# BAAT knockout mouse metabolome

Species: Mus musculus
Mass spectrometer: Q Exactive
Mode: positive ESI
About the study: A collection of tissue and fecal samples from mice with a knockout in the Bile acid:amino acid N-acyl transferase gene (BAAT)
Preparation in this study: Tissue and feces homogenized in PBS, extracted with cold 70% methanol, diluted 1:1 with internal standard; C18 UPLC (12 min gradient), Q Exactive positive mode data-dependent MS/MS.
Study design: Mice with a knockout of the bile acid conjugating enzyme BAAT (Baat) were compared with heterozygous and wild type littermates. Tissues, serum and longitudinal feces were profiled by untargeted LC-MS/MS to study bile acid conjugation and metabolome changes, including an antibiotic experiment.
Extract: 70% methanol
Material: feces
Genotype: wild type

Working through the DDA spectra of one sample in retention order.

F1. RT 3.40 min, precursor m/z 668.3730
| 70.0651 | 28 | (C4H8N+)
| 72.0807 | 83 | (C4H10N+)
| 74.0599 | 24 | (C3H8NO+)
| 84.0805 | 19 | (C5H10N+)
| 87.0551 | 10 | (C3H7N2O+)
| 110.0712 | 100 | (C5H8N3+)
| 127.0863 | 26 | (C6H11N2O+)
| 129.1022 | 16 | (C6H13N2O+)
| 141.1021 | 17 | (C7H13N2O+)
| 156.0768 | 86 | (C6H10N3O2+)
| 169.0969 | 10 | (C8H13N2O2+)
| 173.1287 | 14 | (C8H17N2O2+)
| 186.1237 | 49 | (C8H16N3O2+)
| 201.1232 | 14 | (C9H17N2O3+)
| 214.1180 | 34 | (C9H16N3O3+)
| 255.1450 | 36 | (C11H19N4O3+)
| 297.1544 | 27 |
| 315.1657 | 15 |
| 396.2243 | 23 | (C18H30N5O5+)
| 414.2327 | 15 |
| 513.3031 | 12 |
| 668.3718 | 89 | (C29H50N9O9+ precursor)
Annotation: Ion C29H50N9O9+, likely [M+H]+ of C29H49N9O9; structure open. (p = 0.92).
Chance of each structure for C29H49N9O9 [M+H]+: CC(C)C(NC(=O)C(N)CC(N)=O)C(=O)NC(C(=O)NC(C(=O)NC(C(=O)NC(Cc1cnc[nH]1)C(=O)O)C(C)C)C(C)C)C(C)O (in silico) 0.15; something else 0.85

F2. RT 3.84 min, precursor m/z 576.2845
| 56.0497 | 12 | (C3H6N+)
| 70.0651 | 45 | (C4H8N+)
| 72.0807 | 77 | (C4H10N+)
| 74.0598 | 19 | (C3H8NO+)
| 84.0442 | 31 | (C4H6NO+)
| 84.0807 | 37 | (C5H10N+)
| 86.0962 | 100 | (C5H12N+)
| 87.0552 | 13 | (C3H7N2O+)
| 88.0391 | 9 | (C3H6NO2+)
| 101.0707 | 9 | (C4H9N2O+)
| 102.0550 | 31 | (C4H8NO2+)
| 110.0713 | 18 | (C5H8N3+)
| 120.0808 | 11 | (C8H10N+)
| 127.0862 | 15 | (C6H11N2O+)
| 129.1023 | 27 | (C6H13N2O+)
| 142.0862 | 14 | (C7H12NO2+)
| 173.1285 | 26 | (C8H17N2O2+)
| 187.1074 | 77 | (C8H15N2O3+)
| 201.1227 | 26 | (C9H17N2O3+)
| 215.1021 | 28 | (C9H15N2O4+)
| 215.1385 | 13 | (C10H19N2O3+)
| 344.1443 | 33 | (C14H22N3O7+)
Annotation: Ion C24H42N5O11+, likely [M+H]+ of C24H41N5O11; structure open. (p = 0.97).
Chance of each structure for C24H41N5O11 [M+H]+: CCC(C)C(NC(=O)C(CCC(=O)O)NC(=O)C(NC(=O)C(N)CC(=O)O)C(C)C)C(=O)NC(C(=O)O)C(C)O (in silico) 0.12; something else 0.88

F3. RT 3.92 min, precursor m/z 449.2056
| 56.0497 | 16 | (C3H6N+)
| 61.0108 | 6 | (C2H5S+)
| 69.0698 | 9 | (C5H9+)
| 70.0651 | 52 | (C4H8N+)
| 72.0807 | 18 | (C4H10N+)
| 75.0552 | 18 | (C2H7N2O+)
| 84.0442 | 39 | (C4H6NO+)
| 84.0807 | 12 | (C5H10N+)
| 86.0963 | 100 | (C5H12N+)
| 102.0548 | 27 | (C4H8NO2+)
| 104.0527 | 18 | (C4H10NS+)
| 120.0807 | 6 | (C8H10N+)
| 133.0315 | 9 | (C5H9O2S+)
| 143.1177 | 88 | (C7H15N2O+)
| 150.0582 | 28 | (C5H12NO2S+)
| 167.0813 | 27 | (C8H11N2O2+)
| 171.1126 | 42 | (C8H15N2O2+)
| 213.0862 | 17 | (C9H13N2O4+)
| 261.0901 | 59 | (C10H17N2O4S+)
| 263.1392 | 11 | (C14H19N2O3+)
| 279.1004 | 20 | (C10H19N2O5S+)
| 300.1538 | 14 |
Annotation: Ion C18H33N4O7S+, likely [M+H]+ of C18H32N4O7S; structure open. Likely class: Polypeptides. (p = 0.96).
Chance of each structure for C18H32N4O7S [M+H]+: CCC(C)C(NC(=O)CN)C(=O)NC(CCC(=O)O)C(=O)NC(CCSC)C(=O)O (in silico) 0.14; something else 0.86

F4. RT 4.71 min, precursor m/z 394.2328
| 55.0544 | 23 | (C4H7+)
| 69.0699 | 21 | (C5H9+)
| 79.0543 | 10 | (C6H7+)
| 81.0697 | 15 | (C6H9+)
| 86.0962 | 19 | (C5H12N+)
| 93.0697 | 15 | (C7H9+)
| 95.0854 | 11 | (C7H11+)
| 110.0711 | 56 | (C5H8N3+)
| 120.0807 | 25 | (C8H10N+)
| 121.1010 | 13 | (C9H13+)
| 139.1117 | 8 | (C9H15O+)
| 150.0546 | 10 | (C8H8NO2+)
| 156.0765 | 21 | (C6H10N3O2+)
| 179.0340 | 17 | (C9H7O4+)
| 187.1445 | 12 | (C9H19N2O2+)
| 196.0607 | 10 | (C9H10NO4+)
| 238.0705 | 8 | (C11H12NO5+)
| 277.2160 | 12 | (C18H29O2+)
| 295.2267 | 9 | (C18H31O3+ (loss of C2HN3O2))
| 348.2265 | 15 | (C19H30N3O3+ (loss of CH2O2))
| 358.1130 | 8 |
| 394.2313 | 100 | (C20H32N3O5+ precursor)
Annotation: Best formula C20H31N3O5 as [M+H]+; not identified further.

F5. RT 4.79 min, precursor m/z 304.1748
| 67.0543 | 5 | (C5H7+)
| 79.0542 | 5 | (C6H7+)
| 81.0700 | 6 | (C6H9+)
| 93.0699 | 8 | (C7H9+)
| 96.0807 | 4 |
| 107.0854 | 3 |
| 113.0594 | 5 | (C6H9O2+)
| 119.0856 | 7 | (C9H11+)
| 121.1010 | 100 | (C9H13+)
| 124.0754 | 10 |
| 135.1171 | 5 | (C10H15+)
| 138.0916 | 3 |
| 145.1012 | 7 | (C11H13+)
| 149.0964 | 6 | (C10H13O+)
| 163.1117 | 22 | (C11H15O+)
| 180.1017 | 27 |
| 181.1053 | 16 |
| 181.1222 | 14 | (C11H17O2+)
| 191.1066 | 19 | (C12H15O2+)
| 209.1165 | 15 | (C12H17O3+ (loss of C2H9NO3))
| 227.1273 | 50 | (C12H19O4+ (loss of C2H7NO2))
| 258.1340 | 3 |
Annotation: Ion C14H26NO6+, likely [M+NH4]+ of C14H22O6; structure open. (p = 0.98)

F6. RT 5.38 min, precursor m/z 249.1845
| 55.0545 | 11 | (C4H7+)
| 67.0542 | 29 | (C5H7+)
| 69.0698 | 9 | (C5H9+)
| 79.0542 | 33 | (C6H7+)
| 81.0698 | 26 | (C6H9+)
| 83.0852 | 9 | (C6H11+)
| 91.0635 | 6 |
| 93.0698 | 46 | (C7H9+)
| 95.0854 | 19 | (C7H11+)
| 105.0697 | 9 | (C8H9+)
| 107.0854 | 34 | (C8H11+)
| 109.1010 | 8 | (C8H13+)
| 119.0854 | 9 | (C9H11+)
| 121.1011 | 52 | (C9H13+)
| 133.1011 | 12 | (C10H13+)
| 135.1167 | 23 | (C10H15+)
| 137.0959 | 14 | (C9H13O+)
| 147.1162 | 7 | (C11H15+)
| 149.0958 | 7 | (C10H13O+)
| 151.1120 | 6 |
| 231.1738 | 11 | (C16H23O+ (loss of H2O))
| 249.1844 | 100 | (C16H25O2+ precursor)
Annotation: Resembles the [M+H-H2O]+ spectrum of FA 18:3;O (m/z 277.2162); the precursor differs by -C2H4. That gives C16H25O2+. The scaffold is a hypothesis.

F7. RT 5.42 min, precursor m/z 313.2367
| 55.0544 | 41 | (C4H7+)
| 67.0542 | 100 | (C5H7+)
| 69.0698 | 29 | (C5H9+)
| 71.0854 | 14 | (C5H11+)
| 79.0541 | 29 | (C6H7+)
| 81.0697 | 62 | (C6H9+)
| 83.0854 | 26 | (C6H11+)
| 93.0697 | 48 | (C7H9+)
| 95.0854 | 48 | (C7H11+)
| 97.0646 | 17 | (C6H9O+)
| 105.0697 | 23 | (C8H9+)
| 107.0854 | 33 | (C8H11+)
| 109.1011 | 48 | (C8H13+)
| 119.0854 | 40 | (C9H11+)
| 121.1010 | 26 | (C9H13+)
| 133.1011 | 41 | (C10H13+)
| 135.1166 | 17 | (C10H15+)
| 149.1325 | 16 | (C11H17+)
| 171.1167 | 15 |
| 173.1178 | 21 |
| 277.2159 | 64 | (C18H29O2+ (loss of 2 H2O))
| 295.2270 | 39 | (C18H31O3+ (loss of H2O))
Annotation: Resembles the [M+H-H2O]+ spectrum of FA 18:1;O2 (m/z 297.2424); the precursor differs by +O. Ion formula C18H33O4+. Most simply an extra oxygen (hydroxylated or oxidized form), position undetermined. The scaffold is a hypothesis.

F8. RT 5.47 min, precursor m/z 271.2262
| 55.0544 | 70 | (C4H7+)
| 67.0543 | 51 | (C5H7+)
| 69.0698 | 100 | (C5H9+)
| 79.0540 | 21 | (C6H7+)
| 81.0698 | 82 | (C6H9+)
| 83.0854 | 65 | (C6H11+)
| 93.0698 | 32 | (C7H9+)
| 95.0854 | 86 | (C7H11+)
| 97.1012 | 56 | (C7H13+)
| 105.0696 | 26 | (C8H9+)
| 107.0854 | 31 | (C8H11+)
| 109.1009 | 38 | (C8H13+)
| 111.1166 | 35 | (C8H15+)
| 119.0854 | 22 | (C9H11+)
| 121.1006 | 35 | (C9H13+)
| 133.1009 | 22 | (C10H13+)
| 135.1166 | 35 | (C10H15+)
| 147.1166 | 23 | (C11H15+)
| 161.1320 | 18 |
| 217.1947 | 53 | (C16H25+ (loss of 3 H2O))
| 235.2055 | 50 | (C16H27O+ (loss of 2 H2O))
| 253.2161 | 35 | (C16H29O2+ (loss of H2O))
Annotation: Ion formula C16H31O3+; adduct and structure open. Likely class: Fatty Acyls. (p = 1.00)

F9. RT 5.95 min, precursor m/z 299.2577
| 55.0544 | 95 | (C4H7+)
| 57.0700 | 21 | (C4H9+)
| 67.0542 | 73 | (C5H7+)
| 69.0699 | 100 | (C5H9+)
| 79.0541 | 42 | (C6H7+)
| 81.0698 | 100 | (C6H9+)
| 83.0854 | 88 | (C6H11+)
| 93.0699 | 57 | (C7H9+)
| 95.0854 | 94 | (C7H11+)
| 97.0647 | 21 | (C6H9O+)
| 97.1011 | 76 | (C7H13+)
| 105.0698 | 28 |
| 107.0854 | 42 | (C8H11+)
| 109.1011 | 44 | (C8H13+)
| 111.1167 | 23 | (C8H15+)
| 119.0853 | 22 |
| 121.1012 | 56 | (C9H13+)
| 133.1010 | 35 |
| 135.1167 | 35 | (C10H15+)
| 147.1166 | 24 |
| 249.1842 | 71 |
| 263.2359 | 31 |
Annotation: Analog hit: FA 18:1 | [M+H-H2O]+ | delta +34.0055 | +H2O2. That gives C18H35O3+. Probably two hydroxyls across a double bond; the site is not known. The link is tentative.

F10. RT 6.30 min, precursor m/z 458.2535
| 55.0544 | 2 |
| 69.0335 | 4 | (C4H5O+)
| 107.0855 | 17 | (C8H11+)
| 111.0441 | 2 |
| 119.0854 | 100 | (C9H11+)
| 135.0803 | 19 | (C9H11O+)
| 281.1377 | 3 |
| 415.2102 | 4 |
Annotation: Ion C25H33N5NaO2+; neutral C25H33N5O2, RDBE 12; structure open.

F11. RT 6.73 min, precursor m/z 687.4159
| 55.0544 | 4 |
| 83.0489 | 5 | (C5H7O+)
| 84.0806 | 4 |
| 86.0963 | 100 | (C5H12N+)
| 98.0599 | 4 | (C5H8NO+)
| 116.0705 | 21 | (C5H10NO2+)
| 142.0860 | 6 | (C7H12NO2+)
| 168.1380 | 4 |
| 186.1484 | 14 | (C10H20NO2+)
| 196.1330 | 52 | (C11H18NO2+)
| 214.1434 | 31 | (C11H20NO3+)
| 244.1174 | 10 | (C11H18NO5+)
| 339.1910 | 3 |
| 344.1698 | 3 |
| 457.2526 | 2 |
| 557.3072 | 4 |
| 670.3898 | 17 | (C33H56N3O11+ (loss of NH3))
Annotation: Ion C33H59N4O11+, likely [M+NH4]+ of C33H55N3O11; structure open. Likely class: Peptidomimetics. (p = 0.91).
Chance of each structure for C33H55N3O11 [M+NH4]+: CC(C)C1OC(=O)C(C(C)C)N(C)C(=O)C(C(C)C)OC(=O)C(C(C)C(=O)O)N(C)C(=O)C(C(C)C)OC(=O)C(C(C)C)N(C)C1=O (in silico) 0.20; CC(C)C1OC(=O)C(C(C)C)N(C)C(=O)C(C(C)C)OC(=O)C(C(C)C)N(C)C(=O)C(C(C)C(=O)O)OC(=O)C(C(C)C)N(C)C1=O (in silico) 0.03; something else 0.77

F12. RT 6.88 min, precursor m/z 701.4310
| 55.0544 | 4 | (C4H7+)
| 84.0805 | 3 | (C5H10N+)
| 86.0963 | 100 | (C5H12N+)
| 91.0671 | 4 |
| 112.0755 | 16 |
| 130.0863 | 15 | (C6H12NO2+)
| 132.1018 | 6 |
| 186.1485 | 14 | (C10H20NO2+)
| 194.1177 | 7 |
| 196.1330 | 44 | (C11H18NO2+)
| 214.1434 | 51 | (C11H20NO3+)
| 240.1250 | 4 |
| 258.1336 | 11 | (C12H20NO5+)
| 314.1962 | 2 | (C16H28NO5+)
| 353.2080 | 2 |
| 471.2704 | 3 | (C23H39N2O8+)
| 475.2500 | 2 |
| 527.8150 | 2 |
| 578.3898 | 2 |
| 684.4041 | 16 | (C34H58N3O11+ (loss of NH3))
Annotation: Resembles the [M+NH4]+ spectrum of Enniatin B (CC(C)C1OC(=O)C(C(C)C)N(C)C(=O)C(C(C)C)OC(=O)C(C(C)C)N(C)C(=O)C(C(C)C)OC(=O)C(C(C)C)N(C)C1=O, m/z 657.4433); the precursor differs by +CO2. So [M+NH4]+ of C34H57N3O11. Likely change: a carboxyl group added. The scaffold is a hypothesis.

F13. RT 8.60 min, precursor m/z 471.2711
| 55.0542 | 9 | (C4H7+)
| 57.0337 | 7 | (C3H5O+)
| 57.0699 | 27 | (C4H9+)
| 67.0542 | 5 | (C5H7+)
| 69.0698 | 8 | (C5H9+)
| 71.0854 | 11 | (C5H11+)
| 83.0856 | 7 | (C6H11+)
| 85.1011 | 10 | (C6H13+)
| 95.0851 | 15 | (C7H11+)
| 98.9840 | 24 | (H4O4P+)
| 109.1006 | 8 | (C8H13+)
| 155.0102 | 12 | (C3H8O5P+)
| 173.0205 | 6 | (C3H10O6P+)
| 223.2177 | 5 |
| 230.9469 | 5 |
| 299.2573 | 100 | (C18H35O3+)
| 407.9720 | 6 |
| 435.2502 | 9 | (C21H40O7P+ (loss of 2 H2O))
Annotation: Lipid LPG 15:0 (C21H43O9P, [M+H]+); chains and positions are not fixed. (p = 0.92)
